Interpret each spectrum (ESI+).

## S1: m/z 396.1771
> 53.0234 <1.5>
> 56.0503 <1.7>
> 70.0659 <15.6> <C4H8N+>
> 72.0816 <1.8>
> 82.0657 <2.1> <C5H8N+>
> 83.0609 <2.7> <C4H7N2+>
> 84.0815 <2.6> <C5H10N+>
> 86.0607 <2.5> <C4H8NO+>
> 86.0970 <2.2> <C5H12N+>
> 107.0497 <26.5> <C7H7O+>
> 114.0558 <3.0> <C5H8NO2+>
> 116.0714 <3.0> <C5H10NO2+>
> 123.0449 <3.7> <C7H7O2+>
> 128.0706 <2.6> <C6H10NO2+>
> 129.0664 <1.9> <C5H9N2O2+>
> 134.0973 <2.9> <C9H12N+>
> 154.0868 <7.9> <C8H12NO2+>
> 175.1197 <3.5>
> 176.0715 <4.1> <C10H10NO2+>
> 229.1218 <2.1>
> 234.1247 <46.6> <C12H16N3O2+>
> 235.1289 <8.7>
> 306.1447 <4.6>
> 360.1564 <2.7> <C18H22N3O5+ (2 H2O lost)>
> 378.1674 <11.9> <C18H24N3O6+ (H2O lost)>
> 379.1540 <2.2>
> 396.1785 <100.0> <precursor>
Which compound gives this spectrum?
Best ion formula, uncertain: C18H26N3O7+. This ion alone may not settle the call. Retention 2.9 min.

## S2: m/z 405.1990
> 56.0505 <5.6> <C3H6N+>
> 70.0660 <3.7>
> 72.0815 <2.7>
> 73.0769 <6.3> <C3H9N2+>
> 91.0875 <2.6>
> 100.0764 <100.0> <C5H10NO+>
> 101.0798 <4.9>
> 107.0500 <2.4>
> 115.0872 <2.3>
> 116.0712 <21.5> <C5H10NO2+>
> 117.1029 <24.8> <C5H13N2O+>
> 133.0978 <13.8> <C5H13N2O2+>
> 137.0603 <2.2>
> 168.0661 <22.6> <C8H10NO3+>
> 177.0665 <5.8> <C9H9N2O2+>
> 178.0505 <12.1> <C9H8NO3+>
> 183.0776 <2.3>
> 185.0926 <2.1>
> 193.0614 <15.3> <C9H9N2O3+>
> 195.0771 <6.9> <C9H11N2O3+>
> 196.0604 <2.6>
> 201.0874 <8.1> <C8H13N2O4+>
> 211.0722 <6.5> <C9H11N2O4+>
> 213.0873 <2.6>
> 227.1032 <11.3> <C10H15N2O4+>
> 237.0874 <8.8>
> 243.0979 <3.2>
> 245.1143 <2.4>
> 309.1562 <3.3>
> 312.1555 <2.1>
> 327.1673 <8.5> <C14H23N4O5+ (C2H6O3 lost)>
> 345.1781 <9.8> <C14H25N4O6+ (C2H4O2 lost)>
> 359.1938 <6.5> <C15H27N4O6+ (CH2O2 lost)>
> 387.1888 <64.6> <C16H27N4O7+ (H2O lost)>
> 388.1927 <11.8>
> 405.1969 <25.0> <precursor>
Which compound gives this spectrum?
Likely formula C16H28N4O8 ([M+H]+, ion C16H29N4O8+). Retention 2.9 min.
Ranked candidates for C16H28N4O8 [M+H]+: CC(=O)NCCCNC(=O)CC(O)(CC(=O)NCCCN(O)C(C)=O)C(=O)O 52%; other 48%

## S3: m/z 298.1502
> 57.0343 <3.9>
> 61.0294 <8.3> <C2H5O2+>
> 69.0343 <14.2> <C4H5O+>
> 70.0659 <5.5>
> 73.0293 <5.6> <C3H5O2+>
> 73.0657 <16.4> <C4H9O+>
> 81.0344 <7.9> <C5H5O+>
> 84.0814 <4.2>
> 85.0292 <100.0> <C4H5O2+>
> 86.0324 <4.4>
> 87.0447 <4.5> <C4H7O2+>
> 91.0399 <8.2> <C3H7O3+>
> 97.0291 <24.3> <C5H5O2+>
> 99.0447 <5.1> <C5H7O2+>
> 107.0498 <4.0> <C7H7O+>
> 109.0291 <8.0> <C6H5O2+>
> 119.0710 <3.9>
> 127.0396 <38.2> <C6H7O3+>
> 128.0431 <3.1>
> 130.9391 <8.6>
> 132.0811 <3.3>
> 145.0500 <59.2> <C6H9O4+>
> 146.0532 <5.6>
> 154.0868 <3.4>
> 163.0607 <14.9> <C6H11O5+>
> 166.0870 <3.2>
> 187.0011 <8.9>
> 205.0708 <3.0>
> 252.1263 <2.5>
> 264.1238 <3.2>
> 280.1174 <6.5>
> 281.1212 <9.0>
> 298.1531 <5.1> <precursor>
What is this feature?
Likely formula C11H20O8 ([M+NH4]+, ion C11H24NO8+). Retention 2.9 min.

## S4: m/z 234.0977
> 55.0551 <2.3>
> 71.0136 <10.9> <C3H3O2+>
> 72.0816 <100.0> <C4H10N+>
> 73.0850 <5.8>
> 81.0344 <2.3>
> 88.0401 <3.4>
> 89.0241 <13.3> <C3H5O3+>
> 99.0081 <2.4>
> 107.0500 <2.5>
> 111.0448 <3.1>
> 116.0349 <4.8> <C4H6NO3+>
> 118.0868 <11.1> <C5H12NO2+>
> 142.0867 <15.9> <C7H12NO2+ (C2H4O4 lost)>
> 144.0811 <2.7>
> 146.0603 <5.1>
> 170.0823 <2.2>
> 172.0765 <4.1>
> 188.0923 <48.4> <C8H14NO4+ (CH2O2 lost)>
> 189.1018 <7.4>
> 216.0870 <2.0>
> 217.0986 <10.9>
> 234.0986 <2.0> <precursor>
Which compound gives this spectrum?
Likely formula C9H15NO6 ([M+H]+, ion C9H16NO6+). Retention 2.9 min.
Ranked candidates for C9H15NO6 [M+H]+: CC(C)C(NC(=O)CC(O)C(=O)O)C(=O)O 45%; CC(C)C(NC(=O)C(O)CC(=O)O)C(=O)O 26%; other 29%

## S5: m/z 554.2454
> 61.0290 <3.8>
> 66.0193 <3.2>
> 69.0343 <10.2> <C4H5O+>
> 70.0660 <14.8>
> 81.0342 <9.8> <C5H5O+>
> 84.0815 <17.2>
> 85.0292 <49.8> <C4H5O2+>
> 97.0290 <22.3> <C5H5O2+>
> 99.0446 <6.6> <C5H7O2+>
> 107.0500 <15.3> <C7H7O+>
> 109.0294 <28.5> <C6H5O2+>
> 127.0395 <37.8> <C6H7O3+>
> 145.0500 <9.1> <C6H9O4+>
> 154.0872 <5.2> <C8H12NO2+>
> 163.0476 <4.6>
> 163.0601 <14.6> <C6H11O5+>
> 167.0708 <100.0> <C9H11O3+>
> 187.0606 <34.2> <C8H11O5+>
> 205.0709 <21.7> <C8H13O6+>
> 247.0825 <10.1> <C10H15O7+>
> 295.1312 <4.8>
> 444.3634 <4.6>
> 532.4569 <4.5>
> 537.4828 <4.3>
> 554.2469 <36.9> <precursor>
Which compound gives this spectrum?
Likely formula C23H36O14 ([M+NH4]+, ion C23H40NO14+). Retention 2.9 min.

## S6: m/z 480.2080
> 50.0222 <3.9>
> 61.0293 <4.6> <C2H5O2+>
> 70.0658 <23.9>
> 72.0816 <9.4>
> 81.0344 <5.9> <C5H5O+>
> 84.0814 <10.6>
> 85.0294 <64.6> <C4H5O2+>
> 86.0971 <25.0>
> 96.0452 <5.1>
> 97.0291 <28.4> <C5H5O2+>
> 107.0496 <5.9> <C7H7O+>
> 120.0809 <8.3>
> 121.0652 <22.6> <C8H9O+>
> 123.0447 <100.0> <C7H7O2+>
> 124.0479 <6.6>
> 126.0550 <4.7>
> 127.0395 <23.7> <C6H7O3+>
> 129.1024 <4.9>
> 137.0599 <6.2> <C8H9O2+>
> 145.0495 <20.8> <C6H9O4+>
> 150.0918 <6.8> <C9H12NO+>
> 155.9799 <4.5>
> 156.0654 <5.6>
> 156.9619 <4.3> <CHO9+>
> 187.0762 <7.4> <C12H11O2+>
> 205.0864 <6.4> <C12H13O3+>
> 207.1109 <5.1>
> 229.0887 <6.0>
> 230.1386 <4.5>
> 247.0966 <8.6>
> 263.1761 <5.7>
> 279.1335 <4.7>
> 283.0810 <7.3>
> 301.1320 <5.5>
> 396.2171 <15.7>
Annotation?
Composition C20H34NO12+; not identified further. Retention 2.9 min.

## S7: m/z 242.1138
> 70.0660 <11.3> <C4H8N+>
> 80.0502 <28.7> <C5H6N+>
> 81.0342 <10.0> <C5H5O+>
> 84.0451 <2.9>
> 84.0813 <3.3>
> 86.0971 <2.6>
> 93.0377 <4.4>
> 98.0608 <6.4> <C5H8NO+>
> 108.0449 <3.1>
> 110.0607 <6.1> <C6H8NO+>
> 111.0445 <2.9>
> 124.0763 <2.7>
> 125.0715 <100.0> <C6H9N2O+>
> 126.0555 <33.6> <C6H8NO2+>
> 126.0750 <8.6>
> 128.0711 <3.3>
> 130.9390 <3.2>
> 136.0760 <4.2> <C8H10NO+>
> 137.0602 <3.1>
> 138.0556 <4.4> <C7H8NO2+>
> 140.0713 <4.6> <C7H10NO2+>
> 144.0659 <4.5> <C6H10NO3+ (C4H6N2O lost)>
> 151.0869 <4.7> <C8H11N2O+ (C2H5NO3 lost)>
> 156.1023 <8.2> <C8H14NO2+ (C2H2N2O2 lost)>
> 161.1077 <2.8>
> 164.0712 <3.8>
> 168.0664 <4.4> <C8H10NO3+ (C2H6N2O lost)>
> 178.0863 <3.8>
> 180.0660 <2.8>
> 189.1026 <2.8>
> 196.1114 <5.3>
> 197.0932 <12.3> <C9H13N2O3+ (CH3NO lost)>
> 206.0819 <4.4>
> 207.1142 <2.7>
> 224.0922 <15.0>
> 225.1249 <6.8>
Annotation?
Best ion formula, uncertain: C10H16N3O4+. Retention 2.8 min.

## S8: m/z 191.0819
> 58.0661 <17.7>
> 80.0499 <8.5> <C5H6N+>
> 81.0343 <12.2> <C5H5O+>
> 85.0288 <8.0> <C4H5O2+>
> 85.0768 <35.7>
> 91.0548 <10.8> <C7H7+>
> 96.0451 <13.6> <C5H6NO+ (C5H5NO lost)>
> 97.0293 <15.3> <C5H5O2+ (C5H6N2 lost)>
> 105.0705 <41.3> <C8H9+ (C2H2N2O2 lost)>
> 107.0497 <57.8> <C7H7O+ (C3H4N2O lost)>
> 108.0446 <8.4> <C6H6NO+ (C4H5NO lost)>
> 118.0657 <10.9> <C8H8N+ (C2H3NO2 lost)>
> 119.0497 <14.6> <C8H7O+ (C2H4N2O lost)>
> 120.0810 <7.3> <C8H10N+ (C2HNO2 lost)>
> 122.0606 <12.6> <C7H8NO+ (C3H3NO lost)>
> 131.0498 <11.1> <C9H7O+ (CH4N2O lost)>
> 133.0653 <77.8> <C9H9O+ (CH2N2O lost)>
> 133.1012 <7.9>
> 136.0763 <13.5> <C8H10NO+ (C2HNO lost)>
> 145.0763 <65.6> <C9H9N2+ (CH2O2 lost)>
> 146.0603 <23.2> <C9H8NO+ (CH3NO lost)>
> 146.0798 <10.4>
> 146.0965 <12.6>
> 147.0441 <8.9> <C9H7O2+ (CH4N2 lost)>
> 147.0552 <14.8> <C8H7N2O+ (C2H4O lost)>
> 148.0752 <8.5>
> 150.0556 <13.7> <C8H8NO2+ (C2H3N lost)>
> 150.0916 <11.1>
> 159.0450 <10.5>
> 163.0752 <9.8>
> 163.0865 <28.8> <C9H11N2O+ (CO lost)>
> 164.0710 <27.1> <C9H10NO2+ (HCN lost)>
> 164.1064 <7.4>
> 173.0712 <9.6> <C10H9N2O+ (H2O lost)>
> 174.0554 <26.3> <C10H8NO2+ (NH3 lost)>
> 191.0829 <100.0> <precursor>
Which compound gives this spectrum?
Composition C10H11N2O2+; not identified further. Retention 2.9 min.

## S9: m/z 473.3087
> 70.0659 <4.4> <C4H8N+>
> 72.0816 <29.9> <C4H10N+>
> 84.0452 <3.4>
> 84.0816 <54.3> <C5H10N+>
> 85.0292 <5.4> <C4H5O2+>
> 85.0849 <3.2>
> 86.0973 <6.9> <C5H12N+>
> 97.0293 <2.9>
> 101.1081 <3.3>
> 109.0289 <3.0>
> 127.0395 <2.9>
> 129.1028 <100.0> <C6H13N2O+>
> 130.1065 <7.6>
> 143.1184 <13.6> <C7H15N2O+>
> 145.0502 <3.3>
> 154.0870 <7.2> <C8H12NO2+>
> 180.0885 <5.1>
> 182.0822 <3.0>
> 183.1500 <3.3>
> 187.0611 <3.4>
> 205.0715 <4.6> <C8H13O6+>
> 228.1721 <3.3>
> 262.1052 <3.5>
> 299.2076 <3.8>
> 303.2034 <6.8> <C13H27N4O4+>
> 398.2777 <11.4> <C19H36N5O4+ (C2H5NO2 lost)>
> 399.2811 <2.9>
> 430.2679 <3.5>
> 473.3100 <52.1> <precursor>
What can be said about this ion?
Likely formula C21H40N6O6 ([M+H]+, ion C21H41N6O6+). Retention 2.9 min.

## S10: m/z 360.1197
> 70.0661 <2.4>
> 72.0815 <2.5> <C4H10N+>
> 81.0453 <1.7>
> 83.0610 <2.0>
> 84.0813 <1.6>
> 85.0292 <9.7> <C4H5O2+>
> 86.0974 <2.2>
> 93.0453 <2.0>
> 95.0612 <3.3> <C5H7N2+>
> 97.0288 <1.6>
> 105.0704 <1.9>
> 107.0497 <5.9> <C7H7O+>
> 110.0719 <60.3> <C5H8N3+>
> 111.0561 <2.5> <C5H7N2O+>
> 111.0754 <3.3>
> 127.0396 <4.4> <C6H7O3+>
> 131.0494 <2.5> <C9H7O+>
> 133.0653 <16.6> <C9H9O+>
> 136.0510 <22.0> <C6H6N3O+>
> 137.0606 <4.4> <C8H9O2+>
> 138.0915 <1.6>
> 145.0499 <5.1> <C6H9O4+>
> 154.0865 <3.6> <C8H12NO2+>
> 156.0774 <1.8>
> 161.0604 <3.0> <C10H9O2+>
> 163.0607 <11.9> <C6H11O5+>
> 177.0548 <3.8> <C10H9O3+>
> 184.0974 <4.1> <C9H14NO3+>
> 206.0568 <1.9>
> 296.1038 <31.1> <C16H14N3O3+ (CH2O2 + H2O lost)>
> 297.1074 <5.7>
> 314.1144 <32.9> <C16H16N3O4+ (CH2O2 lost)>
> 315.1171 <7.1>
> 325.1143 <1.6>
> 342.1099 <6.1> <C17H16N3O5+ (H2O lost)>
> 360.1200 <100.0> <precursor>
Annotation?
Likely formula C17H17N3O6 ([M+H]+, ion C17H18N3O6+). Retention 2.8 min.

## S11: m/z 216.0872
> 55.0552 <6.8> <C4H7+>
> 59.0501 <11.7> <C3H7O+>
> 67.0552 <10.7> <C5H7+>
> 69.0344 <14.6> <C4H5O+>
> 70.0660 <39.2> <C4H8N+>
> 72.0816 <100.0> <C4H10N+>
> 80.0501 <7.2> <C5H6N+>
> 81.0343 <37.4> <C5H5O+>
> 83.0499 <20.8> <C5H7O+>
> 85.0291 <7.1> <C4H5O2+>
> 86.0608 <12.1> <C4H8NO+>
> 89.0243 <8.5> <C3H5O3+>
> 97.0291 <7.9> <C5H5O2+>
> 97.0655 <30.3> <C6H9O+>
> 99.0449 <8.0> <C5H7O2+>
> 100.0765 <6.6> <C5H10NO+>
> 101.0605 <12.9> <C5H9O2+>
> 110.0606 <10.0> <C6H8NO+>
> 111.0447 <28.0> <C6H7O2+>
> 116.0714 <7.2> <C5H10NO2+>
> 124.0763 <13.1> <C7H10NO+ (C2H4O4 lost)>
> 125.0603 <19.9> <C7H9O2+ (C2H5NO3 lost)>
> 129.0554 <12.5> <C6H9O3+ (C3H5NO2 lost)>
> 142.0869 <14.1> <C7H12NO2+ (C2H2O3 lost)>
> 143.0712 <22.8> <C7H11O3+ (C2H3NO2 lost)>
> 145.0740 <11.7>
> 152.0711 <40.7> <C8H10NO2+ (CH2O2 + H2O lost)>
> 154.1230 <7.9>
> 155.0706 <16.0> <C8H11O3+ (CH3NO2 lost)>
> 170.0819 <32.6> <C8H12NO3+ (CH2O2 lost)>
> 173.0819 <11.2> <C8H13O4+ (HNCO lost)>
> 174.0918 <13.7>
> 188.0910 <25.0>
> 198.0769 <29.8> <C9H12NO4+ (H2O lost)>
> 198.1129 <11.4>
> 216.0849 <12.1>
Identity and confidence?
Composition C9H14NO5+; not identified further. Retention 2.9 min.

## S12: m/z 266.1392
> 70.0660 <17.3> <C4H8N+>
> 74.0609 <11.7> <C3H8NO+>
> 81.0342 <12.9> <C5H5O+>
> 84.0815 <10.4> <C5H10N+>
> 85.0290 <12.5> <C4H5O2+>
> 86.0607 <13.5> <C4H8NO+>
> 87.0447 <35.0> <C4H7O2+>
> 98.0606 <15.1> <C5H8NO+>
> 98.9847 <15.9>
> 107.0498 <100.0> <C7H7O+>
> 108.0529 <11.4>
> 114.0919 <11.5> <C6H12NO+>
> 116.0713 <9.0> <C5H10NO2+>
> 120.0453 <8.7> <C7H6NO+>
> 121.0655 <32.9> <C8H9O+>
> 123.0446 <9.3> <C7H7O2+>
> 124.0761 <5.8> <C7H10NO+>
> 127.0395 <10.0> <C6H7O3+>
> 137.0606 <8.0> <C8H9O2+>
> 140.0710 <11.2> <C7H10NO2+>
> 142.0867 <50.8> <C7H12NO2+>
> 160.0973 <96.4> <C7H14NO3+>
> 164.0709 <9.7> <C9H10NO2+>
> 168.0662 <9.7> <C8H10NO3+ (C6H10O lost)>
> 189.0672 <5.4>
> 207.1133 <10.1>
> 207.1492 <23.2>
> 219.1136 <26.7>
> 220.1346 <10.4> <C13H18NO2+ (CH2O2 lost)>
> 221.1292 <15.3>
> 231.1129 <11.5>
> 248.0914 <18.2>
> 248.1134 <28.2>
> 249.0912 <22.3>
> 249.1236 <34.6>
> 266.1398 <59.2> <precursor>
Best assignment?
Composition C14H20NO4+; not identified further. Retention 2.9 min.

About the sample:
Species: Cyrtopodium glutiniferum
Acquired on: Q Exactive Plus
Preparation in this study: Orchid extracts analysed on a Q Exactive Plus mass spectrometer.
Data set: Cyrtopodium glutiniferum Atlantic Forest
